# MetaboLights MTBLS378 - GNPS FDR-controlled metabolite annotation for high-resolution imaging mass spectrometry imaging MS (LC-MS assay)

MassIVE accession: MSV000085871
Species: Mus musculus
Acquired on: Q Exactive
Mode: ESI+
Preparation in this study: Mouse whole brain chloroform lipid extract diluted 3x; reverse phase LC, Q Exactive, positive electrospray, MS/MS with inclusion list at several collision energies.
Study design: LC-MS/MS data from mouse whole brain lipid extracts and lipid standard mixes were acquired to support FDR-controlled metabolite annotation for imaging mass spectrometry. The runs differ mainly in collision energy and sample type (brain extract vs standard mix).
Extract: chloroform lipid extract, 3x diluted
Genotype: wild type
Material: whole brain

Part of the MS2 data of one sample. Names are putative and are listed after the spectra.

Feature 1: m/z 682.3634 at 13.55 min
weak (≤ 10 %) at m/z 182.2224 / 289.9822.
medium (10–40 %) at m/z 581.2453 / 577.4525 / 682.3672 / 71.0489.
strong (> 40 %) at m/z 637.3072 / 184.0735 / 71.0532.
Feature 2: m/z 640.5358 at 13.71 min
weak (≤ 10 %) at m/z 329.3040 [C20H41O3+] / 85.1022 [C6H13+] / 223.0636 / 221.1406 / 552.8390 / 83.0862 [C6H11+] / 218.0591 / 97.1022 [C7H13+] / 241.2552 / 293.2074 / 601.0368 / 382.3873 / 125.1333 [C9H17+] / 181.0622 / 55.0554 / 336.6987 / 142.9049.
medium (10–40 %) at m/z 133.0862 / 189.1493 [C10H21O3+] / 101.0966 [C6H13O+] / 71.0865 [C5H11+] / 117.0916 [C6H13O2+] / 57.0709 / 285.2793 [C18H37O2+] / 184.0740 / 73.0656 [C4H9O+] / 427.2918 [C20H43O9+] / 177.1132.
strong (> 40 %) at m/z 640.5379 [precursor] / 89.0604 / 145.1223 [C8H17O2+] / 355.0698.
Feature 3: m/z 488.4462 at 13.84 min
weak (≤ 10 %) at m/z 390.3721 [C26H48NO+ (C6H10O lost)] / 394.1759 / 218.1761 / 371.6985 / 397.1128 / 74.0015 / 69.9312.
strong (> 40 %) at m/z 264.2684 [C18H34N+] / 488.4463 [precursor].
Feature 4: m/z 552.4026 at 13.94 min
weak (≤ 10 %) at m/z 489.3574.
medium (10–40 %) at m/z 534.3931 [C28H57NO6P+ (H2O lost)].
strong (> 40 %) at m/z 552.4063 [precursor] / 104.1075 [C5H14NO+] / 184.0736.
Feature 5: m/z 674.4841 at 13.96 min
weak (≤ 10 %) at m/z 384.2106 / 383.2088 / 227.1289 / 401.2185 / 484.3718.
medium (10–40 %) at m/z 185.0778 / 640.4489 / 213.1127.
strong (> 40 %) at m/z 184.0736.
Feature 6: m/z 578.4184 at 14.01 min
weak (≤ 10 %) at m/z 518.1821 / 511.0919.
medium (10–40 %) at m/z 560.4107.
strong (> 40 %) at m/z 578.4179 [precursor] / 184.0737 / 104.1075 [C5H14NO+].
Feature 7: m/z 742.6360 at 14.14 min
weak (≤ 10 %) at m/z 440.3415.
medium (10–40 %) at m/z 707.6002 [C47H79O4+ (H2O + NH3 lost)] / 341.3052 [C21H41O3+] / 607.5660 [C39H75O4+] / 184.0734.
strong (> 40 %) at m/z 441.3388.
Feature 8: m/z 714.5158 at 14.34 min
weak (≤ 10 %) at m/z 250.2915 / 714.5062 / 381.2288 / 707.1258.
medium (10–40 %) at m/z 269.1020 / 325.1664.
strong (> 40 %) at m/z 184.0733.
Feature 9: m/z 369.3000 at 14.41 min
weak (≤ 10 %) at m/z 99.0446 [C5H7O2+] / 57.0708 [C4H9+].
medium (10–40 %) at m/z 145.0497 [C6H9O4+] / 71.0864 [C5H11+].
strong (> 40 %) at m/z 127.0393 [C6H7O3+].
Feature 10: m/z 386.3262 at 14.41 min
weak (≤ 10 %) at m/z 257.1754 [C14H25O4+] / 57.0708 [C4H9+].
medium (10–40 %) at m/z 71.0864 [C5H11+] / 72.0244.
strong (> 40 %) at m/z 127.0392 [C6H7O3+] / 145.0498 [C6H9O4+].
Feature 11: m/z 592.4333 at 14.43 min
medium (10–40 %) at m/z 574.4201.
strong (> 40 %) at m/z 592.4353 [precursor] / 104.1074 [C5H14NO+] / 184.0736.
Feature 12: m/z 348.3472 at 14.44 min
weak (≤ 10 %) at m/z 257.2478 / 275.2591 [C16H35O3+ (C4H11N lost)] / 169.1968 / 55.0551 [C4H7+].
medium (10–40 %) at m/z 145.1224 [C8H17O2+] / 57.0709 [C4H9+] / 71.0863 [C5H11+] / 101.0968 [C6H13O+] / 85.1020 [C6H13+].
strong (> 40 %) at m/z 163.1333 [C8H19O3+] / 89.0604 / 331.3201 [C20H43O3+ (NH3 lost)] / 107.0706 [C4H11O3+].

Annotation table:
1 (682.3634): Unassigned.
2 (640.5358): Likely formula C34H70O9 ([M+NH4]+, ion C34H74NO9+). Likely class: Organooxygen compounds.
3 (488.4462): Lipid: Cer 18:1;O2/14:2 (C32H59NO3, [M+H-H2O]+).
4 (552.4026): lysophosphatidylcholine; LPC 20:0; C28H58NO7P; [M+H]+. The spectrum gives chain length, not branching or attachment site.
5 (674.4841): Not annotated.
6 (578.4184): LPC 22:1, C30H60NO7P, [M+H]+; lysophosphatidylcholine by its class-specific fragments.
7 (742.6360): DG 18:0_26:6, C47H80O5, [M+NH4]+; diacylglycerol by its class-specific fragments.
8 (714.5158): Unknown.
9 (369.3000): Likely formula C22H40O4 ([M+H]+, ion C22H41O4+). Likely class: Fatty Acyls.
10 (386.3262): Likely formula C22H40O4 ([M+NH4]+, ion C22H44NO4+). Likely class: Fatty Acyls.
11 (592.4333): Level 3: LPC 23:1 | C31H62NO7P | [M+H]+. The chain is known only by its carbons and double bonds.
12 (348.3472): Likely formula C20H42O3 ([M+NH4]+, ion C20H46NO3+). Likely class: Organooxygen compounds.
Chance of each structure for C20H42O3 [M+NH4]+: 0.44 1-[2-(2-butoxyethoxy)ethoxy]dodecane, CCCCCCCCCCCCOCCOCCOCCCC | 0.56 something else
